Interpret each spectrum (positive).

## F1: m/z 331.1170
(331.1170 : 999) (C18H19O6+ (precursor))
(137.0597 : 175) (C8H9O2+)
(211.0754 : 120) (C14H11O2+)
(183.0805 : 88) (C13H11O+)
(271.0959 : 84) (C16H15O4+ (C2H4O2 lost))
(238.0627 : 64) (C15H10O3+•)
(243.1014 : 59) (C15H15O3+ (C3H4O3 lost))
(299.0897 : 58) (C17H15O5+ (CH4O lost))
(181.0644 : 57) (C13H9O+)
(165.0695 : 53) (C13H9+)
(225.0908 : 51) (C15H13O2+)
(228.0780 : 51) (C14H12O3+•)
(256.0725 : 49) (C15H12O4+•)
(253.0857 : 49) (C16H13O3+ (C2H6O3 lost))
(239.0699 : 48) (C15H11O3+ (C3H8O3 lost))
(210.0671 : 44) (C14H10O2+•)
(167.0703 : 41) (C9H11O3+)
(149.0597 : 40) (C9H9O2+)
(316.0939 : 38) (C17H16O6+•)
(288.0990 : 37) (C16H16O5+•)
(315.0848 : 35) (C17H15O6+ (CH4 lost))
(213.0910 : 35) (C14H13O2+)
(281.0787 : 32)
(212.0829 : 31) (C14H12O2+•)
(303.1214 : 29) (C17H19O5+ (CO lost))
(227.0701 : 28) (C14H11O3+)
(272.1035 : 28) (C16H16O4+•)
(273.0765 : 28) (C15H13O5+ (C3H6O lost))
Call: C18H19O6+; most likely C18H18O6 as [M+H]+. No structure assigned. Estimated probability 0.75. Eluted at 170 s.

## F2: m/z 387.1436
(137.0597 : 999) (C8H9O2+)
(191.0701 : 734) (C11H11O3+)
(167.0702 : 551) (C9H11O3+)
(151.0389 : 386) (C8H7O3+)
(387.1439 : 313) (C21H23O7+ (precursor))
(181.0495 : 308) (C9H9O4+)
(337.1065 : 241) (C20H17O5+ (CH6O2 lost))
(131.0491 : 186) (C9H7O+)
(357.1332 : 175) (C20H21O6+ (CH2O lost))
(305.0797 : 159) (C19H13O4+ (C2H10O3 lost))
(163.0753 : 122) (C10H11O2+)
(203.0699 : 118) (C12H11O3+)
(339.1223 : 110) (C20H19O5+ (CH4O2 lost))
(319.0958 : 104) (C20H15O4+ (CH8O3 lost))
(351.1228 : 100) (C21H19O5+ (2 H2O lost))
(307.0954 : 100) (C19H15O4+ (C2H8O3 lost))
(195.0650 : 87) (C10H11O4+)
(369.1335 : 87) (C21H21O6+ (H2O lost))
(107.0491 : 86) (C7H7O+)
(177.0545 : 81) (C10H9O3+)
(175.0752 : 80) (C11H11O2+)
(279.1007 : 80) (C18H15O3+)
(173.0596 : 75) (C11H9O2+)
(291.1008 : 75) (C19H15O3+ (C2H8O4 lost))
(277.0852 : 73) (C18H13O3+)
(325.1062 : 68) (C19H17O5+ (C2H6O2 lost))
(313.1059 : 67) (C18H17O5+ (C3H6O2 lost))
(215.0701 : 64) (C13H11O3+)
Call: The ion is C21H23O7+. May be an in-source fragment. Estimated probability 1.00. Eluted at 171 s.

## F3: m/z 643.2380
(167.0703 : 999) (C9H11O3+)
(417.1543 : 477) (C22H25O8+)
(181.0495 : 333) (C9H9O4+)
(173.0597 : 209) (C11H9O2+)
(191.0702 : 175) (C11H11O3+)
(387.1437 : 145) (C21H23O7+)
(233.0809 : 119) (C13H13O4+)
(205.0860 : 64) (C12H13O3+)
(235.0960 : 62) (C13H15O4+)
(418.1581 : 43)
Call: C33H39O13+; most likely C33H38O13 as [M+H]+. No structure assigned. Class: Furanoid lignans. Estimated probability 0.88. Eluted at 173 s.

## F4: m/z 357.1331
(137.0596 : 999) (C8H9O2+)
(357.1336 : 866) (C20H21O6+ (precursor))
(167.0702 : 664) (C9H11O3+)
(307.0956 : 646) (C19H15O4+ (CH6O2 lost))
(203.0702 : 576) (C12H11O3+)
(327.1218 : 391) (C19H19O5+ (CH2O lost))
(175.0755 : 356) (C11H11O2+)
(325.1069 : 312) (C19H17O5+ (CH4O lost))
(279.1005 : 297) (C18H15O3+ (C2H6O3 lost))
(177.0547 : 296) (C10H9O3+)
(313.1064 : 272) (C18H17O5+ (C2H4O lost))
(247.0746 : 258) (C17H11O2+)
(295.0951 : 245) (C18H15O4+ (C2H6O2 lost))
(161.0595 : 234) (C10H9O2+)
(339.1225 : 225) (C20H19O5+ (H2O lost))
(321.1107 : 219) (C20H17O4+ (2 H2O lost))
(165.0548 : 216) (C9H9O3+)
(171.0438 : 213) (C11H7O2+)
(277.0858 : 210) (C18H13O3+ (C2H8O3 lost))
(149.0596 : 197) (C9H9O2+)
(151.0391 : 194) (C8H7O3+)
(297.1112 : 193) (C18H17O4+ (C2H4O2 lost))
(261.0899 : 188) (C18H13O2+ (C2H8O4 lost))
(309.1096 : 180)
(219.0800 : 176) (C16H11O+)
(215.0702 : 169) (C13H11O3+)
(143.0490 : 167) (C10H7O+)
(267.1008 : 162) (C17H15O3+ (C3H6O3 lost))
Call: The ion is C20H21O6+. Estimated probability 0.98. Eluted at 176 s.

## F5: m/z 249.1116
(249.1119 : 999) (C14H17O4+ (precursor))
(159.0806 : 250) (C11H11O+ (C3H6O3 lost))
(187.0754 : 188) (C12H11O2+ (C2H6O2 lost))
(182.0494 : 130)
(189.0907 : 105) (C12H13O2+ (C2H4O2 lost))
(204.0783 : 99) (C12H12O3+•)
(131.0855 : 87) (C10H11+)
(231.1014 : 76) (C14H15O3+ (H2O lost))
(129.0697 : 64) (C10H9+)
(171.0800 : 61) (C12H11O+ (C2H6O3 lost))
(161.0959 : 57) (C11H13O+ (C3H4O3 lost))
(157.0648 : 56) (C11H9O+ (C3H8O3 lost))
(143.0853 : 41) (C11H11+)
(216.0779 : 37) (C13H12O3+•)
(175.0756 : 35) (C11H11O2+ (C3H6O2 lost))
(199.0751 : 35) (C13H11O2+ (CH6O2 lost))
(69.0702 : 20) (C5H9+)
(133.0651 : 19) (C9H9O+)
(161.0595 : 17) (C10H9O2+ (C4H8O2 lost))
(162.0424 : 16)
(219.1010 : 16) (C13H15O3+ (CH2O lost))
(95.0856 : 15) (C7H11+)
(144.0566 : 15)
(145.0645 : 15) (C10H9O+)
(221.1164 : 15) (C13H17O3+ (CO lost))
(73.0287 : 15) (C3H5O2+)
(121.1012 : 14) (C9H13+)
(133.1015 : 14) (C10H13+)
Call: The ion is C14H17O4+. Estimated probability 1.00. Eluted at 177 s.

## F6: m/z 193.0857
(161.0598 : 999) (C10H9O2+ (CH4O lost))
(133.0648 : 619) (C9H9O+ (C2H4O2 lost))
(105.0699 : 425) (C8H9+ (C3H4O3 lost))
(193.0858 : 156) (C11H13O3+ (precursor))
(135.0441 : 104) (C8H7O2+ (C3H6O lost))
(115.0543 : 63) (C9H7+ (C2H6O3 lost))
(162.0633 : 46)
Call: The ion is C11H13O3+. Class: Phenols. Estimated probability 1.00. Eluted at 183 s.

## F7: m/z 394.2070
(69.0338 : 999) (C4H5O+)
(155.0702 : 300) (C8H11O3+)
(87.0441 : 228) (C4H7O2+)
(101.0597 : 161) (C5H9O2+)
(173.0809 : 143) (C8H13O4+)
(119.0703 : 140) (C5H11O3+)
(205.1071 : 130) (C9H17O5+)
(259.1177 : 59) (C12H19O6+)
(177.0545 : 52) (C10H9O3+)
(59.0495 : 52) (C3H7O+)
(291.1431 : 52) (C13H23O7+)
(187.0964 : 49) (C9H15O4+)
Call: C17H32NO9+; most likely C17H28O9 as [M+NH4]+. No structure assigned. Estimated probability 0.97. Eluted at 186 s.
Ranked candidates for C17H28O9 [M+NH4]+: 18% COC(=O)CC(C)OC(=O)CC(C)OC(=O)CC(C)OC(=O)CC(C)O (in silico); 82% something else

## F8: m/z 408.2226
(83.0493 : 999) (C5H7O+)
(69.0338 : 985) (C4H5O+)
(101.0597 : 748) (C5H9O2+)
(87.0441 : 341) (C4H7O2+)
(169.0859 : 284) (C9H13O3+)
(187.0966 : 227) (C9H15O4+)
(155.0702 : 137) (C8H11O3+)
(105.0546 : 130) (C4H9O3+)
(173.0808 : 127) (C8H13O4+)
(205.1069 : 102) (C9H17O5+)
(55.0547 : 97) (C4H7+)
(273.1333 : 72) (C13H21O6+)
(191.0916 : 60) (C8H15O5+)
(183.1018 : 51) (C10H15O3+)
(119.0702 : 45) (C5H11O3+)
(291.1418 : 43)
Call: C18H34NO9+; most likely C18H30O9 as [M+NH4]+. No structure assigned. Class: Carboxylic acids and derivatives. Estimated probability 0.98. Eluted at 186 s.

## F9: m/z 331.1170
(331.1173 : 999) (C18H19O6+ (precursor))
(137.0598 : 202) (C8H9O2+)
(211.0752 : 115) (C14H11O2+)
(183.0806 : 97) (C13H11O+)
(271.0964 : 70) (C16H15O4+ (C2H4O2 lost))
(238.0620 : 70) (C15H10O3+•)
(243.1012 : 59) (C15H15O3+ (C3H4O3 lost))
(225.0910 : 57) (C15H13O2+)
(181.0640 : 56) (C13H9O+)
(253.0866 : 56) (C16H13O3+ (C2H6O3 lost))
(277.2148 : 48)
(149.0594 : 47) (C9H9O2+)
(165.0702 : 45) (C13H9+)
(256.0729 : 44) (C15H12O4+•)
(210.0678 : 44) (C14H10O2+•)
(95.0854 : 43) (C7H11+)
(288.0971 : 42)
(228.0785 : 42) (C14H12O3+•)
(167.0705 : 41) (C9H11O3+)
(227.0706 : 37) (C14H11O3+)
(239.0703 : 35) (C15H11O3+ (C3H8O3 lost))
(195.0809 : 33) (C14H11O+)
(299.0909 : 33) (C17H15O5+ (CH4O lost))
(303.1224 : 33) (C17H19O5+ (CO lost))
(209.0600 : 32) (C14H9O2+)
(212.0825 : 31) (C14H12O2+•)
(273.0746 : 30) (C15H13O5+ (C3H6O lost))
(89.0055 : 30)
Call: C18H19O6+; most likely C18H18O6 as [M+H]+. No structure assigned. Estimated probability 0.77. Eluted at 192 s.

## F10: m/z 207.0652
(207.0652 : 999) (C11H11O4+ (precursor))
(179.0703 : 362) (C10H11O3+ (CO lost))
(164.0468 : 303) (C9H8O3+•)
(147.0441 : 262) (C9H7O2+ (C2H4O2 lost))
(119.0491 : 217) (C8H7O+ (C3H4O3 lost))
(84.9598 : 195)
(151.0754 : 163) (C9H11O2+ (C2O2 lost))
(192.0417 : 130) (C10H8O4+•)
(91.0542 : 98) (C7H7+)
(136.0519 : 75) (C8H8O2+•)
(143.9968 : 71)
(174.0312 : 55) (C10H6O3+•)
(149.0233 : 49) (C8H5O3+ (C3H6O lost))
(149.0598 : 48) (C9H9O2+ (C2H2O2 lost))
(121.0648 : 42) (C8H9O+ (C3H2O3 lost))
(102.9702 : 40)
(123.0440 : 40) (C7H7O2+ (C4H4O2 lost))
(177.0547 : 33) (C10H9O3+ (CH2O lost))
(133.0647 : 33) (C9H9O+ (C2H2O3 lost))
(120.9808 : 25)
(163.0391 : 24) (C9H7O3+ (C2H4O lost))
(146.0360 : 23)
(125.9859 : 22)
(123.0806 : 21) (C8H11O+ (C3O3 lost))
(95.0493 : 20) (C6H7O+)
(103.0542 : 18) (C8H7+)
(93.0699 : 18) (C7H9+)
(180.0732 : 16)
Call: The ion is C11H11O4+. Estimated probability 1.00. Eluted at 194 s.

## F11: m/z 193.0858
(161.0598 : 999) (C10H9O2+ (CH4O lost))
(133.0648 : 653) (C9H9O+ (C2H4O2 lost))
(105.0699 : 472) (C8H9+ (C3H4O3 lost))
(193.0859 : 227) (C11H13O3+ (precursor))
(135.0440 : 226) (C8H7O2+ (C3H6O lost))
(115.0542 : 70) (C9H7+ (C2H6O3 lost))
(87.0441 : 65) (C4H7O2+)
(58.0656 : 61)
(162.0632 : 59)
(143.0599 : 42)
Call: The ion is C11H13O3+. Class: Phenols. Estimated probability 1.00. Eluted at 194 s.

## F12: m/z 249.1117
(249.1119 : 999) (C14H17O4+ (precursor))
(159.0804 : 203) (C11H11O+ (C3H6O3 lost))
(187.0755 : 171) (C12H11O2+ (C2H6O2 lost))
(59.0496 : 141) (C3H7O+)
(189.0911 : 104) (C12H13O2+ (C2H4O2 lost))
(131.0854 : 91) (C10H11+)
(204.0779 : 69) (C12H12O3+•)
(231.1016 : 66) (C14H15O3+ (H2O lost))
(161.0964 : 62) (C11H13O+ (C3H4O3 lost))
(129.0698 : 55) (C10H9+)
(93.0697 : 49) (C7H9+)
(121.1008 : 44) (C9H13+)
(107.0854 : 37) (C8H11+)
(162.0426 : 35)
(157.0650 : 34) (C11H9O+ (C3H8O3 lost))
(199.0753 : 32) (C13H11O2+ (CH6O2 lost))
(171.0803 : 31) (C12H11O+ (C2H6O3 lost))
(221.1166 : 30) (C13H17O3+ (CO lost))
(91.0543 : 20) (C7H7+)
(57.0703 : 19) (C4H9+)
(173.0597 : 18) (C11H9O2+ (C3H8O2 lost))
(95.0852 : 18) (C7H11+)
(216.0784 : 17)
(143.0853 : 16) (C11H11+)
(81.0702 : 16) (C6H9+)
(124.0866 : 14)
(170.0723 : 14)
(133.0647 : 13) (C9H9O+)
Call: The ion is C14H17O4+. Estimated probability 1.00. Eluted at 198 s.

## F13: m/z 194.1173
(194.1174 : 999) (C11H16NO2+ (precursor))
(135.0439 : 497) (C8H7O2+ (C3H9N lost))
(89.0597 : 248)
(161.0598 : 202)
(58.0656 : 153) (C3H8N+)
(133.0647 : 126) (C9H9O+ (C2H7NO lost))
(105.0699 : 114) (C8H9+ (C3H7NO2 lost))
(107.0491 : 75) (C7H7O+ (C4H9NO lost))
(162.0631 : 54)
(133.0860 : 50)
(81.0700 : 42) (C6H9+)
(67.0546 : 41) (C5H7+)
(93.0699 : 35) (C7H9+)
(163.0383 : 34)
(79.0543 : 30) (C6H7+)
(87.0439 : 29) (C4H7O2+)
(134.0678 : 28)
(107.0853 : 27) (C8H11+ (C3H5NO2 lost))
(91.0542 : 26) (C7H7+)
(57.0703 : 26) (C4H9+)
(149.1323 : 24)
(121.1010 : 23) (C9H13+ (C2H3NO2 lost))
(95.0854 : 21) (C7H11+ (C4H5NO2 lost))
Call: The ion is C11H16NO2+. Estimated probability 1.00. Eluted at 199 s.
Ranked candidates for C11H16NO2 [M]+: 15% (4-carboxyphenyl)methyl-trimethylazanium, C[N+](C)(C)Cc1ccc(C(=O)O)cc1; 85% something else

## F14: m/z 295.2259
(277.2157 : 999) (C18H29O2+ (H2O lost))
(295.2263 : 554) (C18H31O3+ (precursor))
(81.0700 : 534) (C6H9+)
(107.0856 : 473) (C8H11+)
(67.0545 : 420) (C5H7+)
(109.1011 : 415) (C8H13+)
(125.0963 : 378) (C8H13O+)
(95.0856 : 375) (C7H11+)
(135.1164 : 343) (C10H15+)
(93.0697 : 326) (C7H9+)
(71.0858 : 306) (C5H11+)
(121.1015 : 305) (C9H13+)
(99.0806 : 269) (C6H11O+)
(147.1168 : 269) (C11H15+)
(151.1122 : 258) (C10H15O+)
(83.0857 : 251) (C6H11+)
(189.1118 : 235)
(97.1012 : 228) (C7H13+)
(133.1013 : 227) (C10H13+)
(111.0804 : 222) (C7H11O+)
(79.0545 : 212) (C6H7+)
(69.0703 : 197) (C5H9+)
(149.1324 : 178) (C11H17+)
(165.1273 : 176) (C11H17O+)
(105.0702 : 175) (C8H9+)
(55.0547 : 170) (C4H7+)
(163.1116 : 168) (C11H15O+)
(91.0543 : 164) (C7H7+)
Call: The ion is C18H31O3+. Estimated probability 1.00. Eluted at 199 s.

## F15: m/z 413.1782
(413.1782 : 999) (C18H30NaO9+ (precursor))
(209.0787 : 288) (C9H14NaO4+)
(227.0891 : 253) (C9H16NaO5+)
(309.1304 : 208) (C14H22NaO6+)
(295.1143 : 159) (C13H20NaO6+)
(313.1259 : 156) (C13H22NaO7+)
(195.0638 : 43) (C8H12NaO4+)
(223.0942 : 26) (C10H16NaO4+)
(213.0734 : 26) (C8H14NaO5+)
(87.0440 : 19) (C4H7O2+)
(353.7061 : 14)
(353.0496 : 13)
(181.0490 : 13) (C9H9O4+)
(218.7932 : 12)
Call: C18H30NaO9+; most likely C18H30O9 as [M+Na]+. No structure assigned. Estimated probability 0.96. Eluted at 200 s.
Ranked candidates for C18H30O9 [M+Na]+: 19% CCOC(=O)CC(C)OC(=O)CC(C)OC(=O)CC(C)OC(=O)CC(C)O (in silico); 81% something else

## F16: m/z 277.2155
(277.2155 : 999) (C18H29O2+ (precursor))
(135.1168 : 480) (C10H15+)
(121.1011 : 363) (C9H13+)
(93.0699 : 338) (C7H9+)
(107.0855 : 324) (C8H11+)
(149.1326 : 324) (C11H17+)
(95.0856 : 294) (C7H11+)
(81.0700 : 278) (C6H9+)
(79.0544 : 200) (C6H7+)
(67.0546 : 153) (C5H7+)
(109.1014 : 147) (C8H13+)
(105.0698 : 119) (C8H9+)
(133.1013 : 115) (C10H13+)
(69.0702 : 96) (C5H9+)
(147.1166 : 88) (C11H15+)
(119.0855 : 84) (C9H11+)
(235.1693 : 81) (C15H23O2+ (C3H6 lost))
(161.1326 : 80) (C12H17+)
(163.1484 : 79) (C12H19+)
(259.2057 : 73) (C18H27O+ (H2O lost))
(83.0858 : 72) (C6H11+)
(159.1169 : 71) (C12H15+)
(91.0543 : 66) (C7H7+)
(145.1011 : 44) (C11H13+)
(213.1642 : 36) (C16H21+ (C2H8O2 lost))
(55.0547 : 35) (C4H7+)
(151.1116 : 34) (C10H15O+)
(163.1119 : 33) (C11H15O+)
Call: The ion is C18H29O2+. Class: Fatty Acyls. Estimated probability 1.00. Eluted at 201 s.

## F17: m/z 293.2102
(275.2000 : 999) (C18H27O2+ (H2O lost))
(293.2106 : 319) (C18H29O3+ (precursor))
(149.0964 : 265) (C10H13O+)
(147.1167 : 244) (C11H15+)
(133.1015 : 212) (C10H13+)
(81.0697 : 173) (C6H9+)
(107.0854 : 172) (C8H11+)
(119.0856 : 166) (C9H11+)
(93.0698 : 160) (C7H9+)
(109.1013 : 159) (C8H13+)
(121.1011 : 143) (C9H13+)
(95.0855 : 136) (C7H11+)
(131.0856 : 132) (C10H11+)
(67.0546 : 128) (C5H7+)
(145.1013 : 125) (C11H13+)
(257.1904 : 123) (C18H25O+ (2 H2O lost))
(105.0700 : 118) (C8H9+)
(79.0545 : 114) (C6H7+)
(91.0542 : 109) (C7H7+)
(163.1117 : 101) (C11H15O+)
(177.1279 : 100) (C12H17O+)
(207.0652 : 99)
(69.0703 : 94) (C5H9+)
(83.0857 : 93) (C6H11+)
(151.1121 : 89) (C10H15O+)
(159.1170 : 89) (C12H15+)
(95.0493 : 86) (C6H7O+)
(55.0548 : 54) (C4H7+)
Call: C18H29O3+; most likely C18H28O3 as [M+H]+. No structure assigned. Estimated probability 0.81. Eluted at 201 s.
Ranked candidates for C18H28O3 [M+H]+: 10% 10-OPDA, CCC=CCC1C=CC(=O)C1CCCCCCCC(=O)O; 10% 8-[3-oxo-2-[(E)-pent-2-enyl]cyclopenten-1-yl]octanoic acid, CCC=CCC1=C(CCCCCCCC(=O)O)CCC1=O; 80% something else

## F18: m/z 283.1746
(89.0597 : 999) (C4H9O2+)
(133.0859 : 478) (C6H13O3+)
(73.0287 : 180)
(239.1484 : 123) (C10H23O6+ (C2H4O lost))
(87.0441 : 89) (C4H7O2+)
(177.1123 : 84) (C8H17O4+)
(95.0856 : 55)
Call: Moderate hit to Hexaethylene glycol, OCCOCCOCCOCCOCCOCCO; C12H26O7 as [M+H]+. The formula is firmer than the structure. Eluted at 202 s.

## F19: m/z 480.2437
(69.0338 : 999) (C4H5O+)
(155.0703 : 333) (C8H11O3+)
(87.0441 : 127) (C4H7O2+)
(173.0808 : 93) (C8H13O4+)
(259.1175 : 74) (C12H19O6+)
(205.1073 : 74) (C9H17O5+)
(119.0704 : 65) (C5H11O3+)
(291.1427 : 62) (C13H23O7+)
(101.0597 : 57) (C5H9O2+)
Call: C21H38NO11+; most likely C21H34O11 as [M+NH4]+. No structure assigned. Estimated probability 0.99. Eluted at 205 s.
Ranked candidates for C21H34O11 [M+NH4]+: 20% COC(=O)CC(C)OC(=O)CC(C)OC(=O)CC(C)OC(=O)CC(C)OC(=O)CC(C)O (in silico); 80% something else

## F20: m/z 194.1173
(194.1174 : 999) (C11H16NO2+ (precursor))
(135.0440 : 516) (C8H7O2+ (C3H9N lost))
(89.0597 : 182)
(58.0656 : 164) (C3H8N+)
(161.0599 : 103)
(133.0649 : 71) (C9H9O+ (C2H7NO lost))
(105.0700 : 65) (C8H9+ (C3H7NO2 lost))
(107.0489 : 49) (C7H7O+ (C4H9NO lost))
(133.0861 : 41)
(162.0626 : 24)
Call: The ion is C11H16NO2+. Estimated probability 0.99. Eluted at 209 s.
Ranked candidates: 22% (3-carboxyphenyl)methyl-trimethylazanium, C[N+](C)(C)Cc1cccc(C(=O)O)c1 as [M]+; 17% (4-carboxyphenyl)methyl-trimethylazanium, C[N+](C)(C)Cc1ccc(C(=O)O)cc1 as [M]+; 11% 1,3-Benzodioxolylbutanamine, CCC(N)Cc1ccc2c(c1)OCO2 as [M+H]+; 3% C[N+](C)(C)CC(=O)c1ccc(O)cc1 as [M]+ (in silico); 47% something else

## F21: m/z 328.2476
(89.0598 : 999)
(133.0860 : 550)
(73.0286 : 369) (C3H5O2+)
(283.1743 : 291)
(275.1993 : 267) (C18H27O2+ (2 H2O + NH3 lost))
(107.0856 : 238) (C8H11+)
(189.1120 : 226) (C9H17O4+)
(125.0963 : 210) (C8H13O+)
(81.0701 : 135) (C6H9+)
(95.0854 : 132) (C7H11+)
(177.1120 : 132)
(97.1012 : 122) (C7H13+)
(69.0702 : 111) (C5H9+)
(109.1013 : 109) (C8H13+)
(93.0699 : 97) (C7H9+)
(135.1169 : 97) (C10H15+)
(277.2153 : 91)
(67.0546 : 89) (C5H7+)
(149.0961 : 87) (C10H13O+)
(55.0547 : 86) (C4H7+)
(119.0855 : 84) (C9H11+)
(121.1014 : 82) (C9H13+)
(79.0545 : 81) (C6H7+)
(83.0857 : 80) (C6H11+)
(105.0697 : 80) (C8H9+)
(161.1327 : 74) (C12H17+)
(147.1167 : 68) (C11H15+)
(145.1013 : 67) (C11H13+)
Call: C18H34NO4+; most likely C18H30O4 as [M+NH4]+. No structure assigned. Estimated probability 0.97. Eluted at 213 s.

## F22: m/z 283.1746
(89.0597 : 999) (C4H9O2+)
(133.0858 : 427) (C6H13O3+)
(73.0287 : 154) (C3H5O2+)
(265.1791 : 153)
(239.1484 : 100) (C10H23O6+ (C2H4O lost))
(87.0438 : 96) (C4H7O2+)
(177.1121 : 79) (C8H17O4+)
(95.0854 : 75) (C7H11+)
(237.1849 : 73)
(283.1731 : 58) (C12H27O7+ (precursor))
(219.1746 : 47)
Call: The ion is C12H27O7+. Class: Organooxygen compounds. Estimated probability 1.00. Eluted at 215 s.

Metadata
Source given for the study: environmental samples
MS platform: Q Exactive
Preparation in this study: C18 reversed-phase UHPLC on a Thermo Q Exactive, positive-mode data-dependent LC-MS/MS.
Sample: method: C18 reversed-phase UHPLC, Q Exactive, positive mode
Study: EMP 500 Metabolomics
Repository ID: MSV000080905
